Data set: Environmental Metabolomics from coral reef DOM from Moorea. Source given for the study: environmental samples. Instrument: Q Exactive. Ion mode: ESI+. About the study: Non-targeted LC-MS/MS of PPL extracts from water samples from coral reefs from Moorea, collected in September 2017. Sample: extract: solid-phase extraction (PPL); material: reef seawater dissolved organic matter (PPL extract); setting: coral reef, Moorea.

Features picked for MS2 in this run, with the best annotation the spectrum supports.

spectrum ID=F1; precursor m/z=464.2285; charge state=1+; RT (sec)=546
79.0545 : 0.034
81.0701 : 0.215 <C6H9+>
83.0493 : 0.030
90.0551 : 0.044 <C3H8NO2+>
105.0700 : 0.024
107.0493 : 0.025
109.0649 : 0.183 <C7H9O+>
117.0700 : 0.026
121.0648 : 0.023
127.0755 : 0.177 <C7H11O2+>
131.0493 : 0.042 <C9H7O+>
150.0916 : 0.030
178.0865 : 0.404 <C10H12NO2+>
202.0865 : 0.030
220.0972 : 1.000 <C12H14NO3+>
238.1076 : 0.111 <C12H16NO4+>
Annotation: Composition C24H34NO8+; not identified further.

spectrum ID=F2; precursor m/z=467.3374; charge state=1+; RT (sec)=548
81.0690 : 0.112 <C6H9+>
83.0847 : 0.203 <C6H11+>
95.0845 : 0.131
107.0856 : 0.089 <C8H11+>
109.1013 : 0.115 <C8H13+>
145.1014 : 0.124 <C11H13+>
159.1171 : 0.087 <C12H15+>
173.0963 : 0.077 <C12H13O+>
183.1170 : 0.084 <C14H15+>
201.1640 : 0.125 <C15H21+>
211.1484 : 0.188 <C16H19+>
229.1591 : 0.361 <C16H21O+>
247.1696 : 0.575 <C16H23O2+>
367.3006 : 0.124 <C26H39O+>
377.2846 : 0.250 <C27H37O+>
395.2951 : 0.755 <C27H39O2+>
413.3057 : 1.000 <C27H41O3+>
431.3163 : 0.876 <C27H43O4+>
Annotation: Composition C27H47O6+; not identified further.

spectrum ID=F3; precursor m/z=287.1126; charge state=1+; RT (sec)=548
81.0701 : 0.057 <C6H9+>
93.0699 : 0.037
101.0234 : 0.064 <C4H5O3+>
111.0078 : 0.127 <C5H3O3+>
119.0341 : 0.054 <C4H7O4+>
129.0184 : 0.192 <C5H5O4+>
139.0028 : 0.883
143.0341 : 0.226 <C6H7O4+>
147.0443 : 0.818 <C9H7O2+>
149.0600 : 0.212 <C9H9O2+>
153.0186 : 0.050 <C7H5O4+>
157.0134 : 1.000 <C6H5O5+>
171.0290 : 0.096 <C7H7O5+>
185.0810 : 0.082 <C9H13O4+>
208.0886 : 0.158
223.1122 : 0.800
241.1227 : 0.131
255.1965 : 0.035
Annotation: Composition C13H19O7+; not identified further. Likely class: Carboxylic acids and derivatives.
